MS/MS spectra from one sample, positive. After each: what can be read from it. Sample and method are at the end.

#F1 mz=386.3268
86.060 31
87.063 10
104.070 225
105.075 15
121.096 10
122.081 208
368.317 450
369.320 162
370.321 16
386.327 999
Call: Composition C22H44NO4+; not identified further. Class: Fatty Acyls. Confidence 1.00. tR 349 s.
Fragment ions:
386.327 precursor
368.317 C22H42NO3+ (loss of H2O)
122.081 C4H12NO3+
104.070 C4H10NO2+
86.060 C4H8NO+

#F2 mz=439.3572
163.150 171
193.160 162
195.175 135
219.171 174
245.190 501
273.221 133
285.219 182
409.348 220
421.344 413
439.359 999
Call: Composition C30H47O2+; not identified further. Confidence 0.99. tR 346 s.
Fragment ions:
439.359 precursor
421.344 C30H45O+ (loss of H2O)
409.348 C29H45O+ (loss of CH2O)
285.219 C20H29O+
273.221 C19H29O+
245.190 C17H25O+
195.175 C13H23O+
Ranked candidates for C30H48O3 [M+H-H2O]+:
0.20 Soyasapogenol E, CC1(C)CC(=O)C2(C)CCC3(C)C(=CCC4C5(C)CCC(O)C(C)(CO)C5CCC43C)C2C1
0.80 none of these

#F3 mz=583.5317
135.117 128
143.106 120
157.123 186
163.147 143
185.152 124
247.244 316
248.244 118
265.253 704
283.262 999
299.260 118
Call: Likely formula C36H70O5 ([M+H]+, ion C36H71O5+). Class: Fatty Acyls. Confidence 0.93. tR 551 s.
Fragment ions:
283.262 C18H35O2+
265.253 C18H33O+
185.152 C11H21O2+
163.147 C12H19+
157.123 C9H17O2+
143.106 C8H15O2+
135.117 C10H15+
Ranked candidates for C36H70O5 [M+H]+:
0.13 12-(12-hydroxyoctadecanoyloxy)octadecanoic acid, CCCCCCC(O)CCCCCCCCCCC(=O)OC(CCCCCC)CCCCCCCCCCC(=O)O
0.06 12-(7-hydroxyoctadecanoyloxy)octadecanoic acid, CCCCCCCCCCCC(O)CCCCCC(=O)OC(CCCCCC)CCCCCCCCCCC(=O)O
0.81 none of these

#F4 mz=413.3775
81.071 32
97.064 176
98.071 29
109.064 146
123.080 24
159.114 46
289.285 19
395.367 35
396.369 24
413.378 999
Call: Composition C29H49O+; not identified further. Class: Steroids and steroid derivatives. Confidence 0.98. tR 570 s.
Fragment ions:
413.378 precursor
395.367 C29H47+ (loss of H2O)
123.080 C8H11O+
109.064 C7H9O+
97.064 C6H9O+
81.071 C6H9+
Ranked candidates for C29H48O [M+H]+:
0.14 CCC1CC2=CC(=O)CCC2(C)C2CCC3(C)C(C(C)CCCC(C)C)CCC3C12
0.06 CC(C)C(C)CCC(C)C1CCC2C3C(C)CC4=CC(=O)CCC4(C)C3CCC12C
0.06 CC(C)CCCC(C)C1CCC2C3C(CCC12C)C1(C)CCC(=O)C=C1CC3(C)C
0.03 CC(C)C(C)CCCC(C)C1CCC2C3CCC4=CC(=O)CCC4(C)C3CCC12C (in silico)
0.71 none of these

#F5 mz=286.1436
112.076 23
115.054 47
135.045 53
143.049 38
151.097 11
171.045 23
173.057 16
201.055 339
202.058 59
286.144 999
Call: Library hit: Piperine; C17H19NO3; [M+H]+; c12cc(C=CC=CC(=O)N3CCCCC3)ccc1OCO2. Compound class: Alkaloids and derivatives. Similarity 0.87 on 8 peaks. tR 227 s.
Fragment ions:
286.144 precursor
201.055 C12H9O3+ from *C(=O)C=CC=Cc1ccc2c(c1)OCO2
171.045 C11H7O2+
143.049 C10H7O+
135.045 C8H7O2+
115.054 C9H7+
112.076 C6H10NO+ from *C(=O)N1CCCCC1

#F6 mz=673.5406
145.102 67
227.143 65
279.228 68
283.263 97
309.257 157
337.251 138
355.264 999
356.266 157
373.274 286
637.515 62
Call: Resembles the [M+H]+ spectrum of *OC1CCC2(C)C(C1)CC(O)C1C2CC(O)C2(C)C(C(C)CCC(=O)O)CCC12 with * = one 17:1 acyl chain (m/z 659.5245); the precursor differs by +CH2. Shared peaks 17, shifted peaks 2. Formula C42H72O6, [M+H]+. The formula is firmer than the structure. tR 491 s.
Fragment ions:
373.274 C24H37O3+
355.264 C24H35O2+
337.251 C24H33O+
227.143 C16H19O+
145.102 C11H13+

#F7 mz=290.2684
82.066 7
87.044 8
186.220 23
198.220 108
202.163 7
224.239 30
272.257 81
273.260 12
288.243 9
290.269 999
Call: Likely formula C16H35NO3 ([M+H]+, ion C16H36NO3+). Class: Organonitrogen compounds. Confidence 0.97. tR 222 s.
Fragment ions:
290.269 precursor
272.257 C16H34NO2+ (loss of H2O)
198.220 C13H28N+ (loss of C3H8O3)
186.220 C12H28N+
87.044 C4H7O2+
82.066 C5H8N+
Ranked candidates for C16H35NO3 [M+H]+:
0.46 2-(dodecylamino)-2-(hydroxymethyl)propane-1,3-diol, CCCCCCCCCCCCNC(CO)(CO)CO
0.54 none of these

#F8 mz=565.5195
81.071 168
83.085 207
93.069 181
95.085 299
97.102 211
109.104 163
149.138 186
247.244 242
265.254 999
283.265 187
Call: Composition C36H69O4+; not identified further. Class: Fatty Acyls. Confidence 1.00. tR 419 s.
Fragment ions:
265.254 C18H33O+
97.102 C7H13+
95.085 C7H11+
93.069 C7H9+
83.085 C6H11+
81.071 C6H9+

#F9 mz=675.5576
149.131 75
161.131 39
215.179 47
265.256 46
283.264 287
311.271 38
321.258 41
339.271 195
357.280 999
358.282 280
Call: Composition C42H75O6+; not identified further. Class: Steroids and steroid derivatives. Confidence 0.90. tR 508 s.
Fragment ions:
357.280 C24H37O2+
321.258 C24H33+
283.264 C18H35O2+
215.179 C16H23+
149.131 C11H17+

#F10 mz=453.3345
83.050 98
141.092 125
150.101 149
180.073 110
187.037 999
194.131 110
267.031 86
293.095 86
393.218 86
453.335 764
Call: Composition C28H46NaO3+; not identified further. Another ion of the same compound would help confirm this. Confidence 0.92. tR 529 s.
Fragment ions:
453.335 precursor
194.131 C12H18O2+•
187.037 C9H8NaO3+
141.092 C8H13O2+
83.050 C5H7O+

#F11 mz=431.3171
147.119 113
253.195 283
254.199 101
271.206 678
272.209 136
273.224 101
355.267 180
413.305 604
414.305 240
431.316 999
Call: Composition C27H43O4+; not identified further. Confidence 0.96. tR 297 s.
Fragment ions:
431.316 precursor
413.305 C27H41O3+ (loss of H2O)
271.206 C19H27O+
253.195 C19H25+

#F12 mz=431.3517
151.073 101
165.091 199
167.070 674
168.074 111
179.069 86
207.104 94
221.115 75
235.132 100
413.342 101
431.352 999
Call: Composition C28H47O3+; not identified further. Confidence 0.93. tR 530 s.
Fragment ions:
431.352 precursor
413.342 C28H45O2+ (loss of H2O)
235.132 C14H19O3+
179.069 C10H11O3+
167.070 C9H11O3+
165.091 C10H13O2+

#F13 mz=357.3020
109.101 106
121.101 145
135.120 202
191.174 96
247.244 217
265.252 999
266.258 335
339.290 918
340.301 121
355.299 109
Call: Composition C21H41O4+; not identified further. Confidence 0.96. tR 389 s.
Fragment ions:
339.290 C21H39O3+ (loss of H2O)
265.252 C18H33O+ (loss of C3H8O3)
121.101 C9H13+
109.101 C8H13+

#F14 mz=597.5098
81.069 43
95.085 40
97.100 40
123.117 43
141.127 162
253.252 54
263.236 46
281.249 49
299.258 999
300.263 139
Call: Composition C36H69O6+; not identified further. Class: Fatty Acyls. Confidence 1.00. tR 338 s.
Fragment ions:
299.258 C18H35O3+
281.249 C18H33O2+
263.236 C18H31O+
253.252 C17H33O+
141.127 C9H17O+
123.117 C9H15+
97.100 C7H13+
95.085 C7H11+
81.069 C6H9+
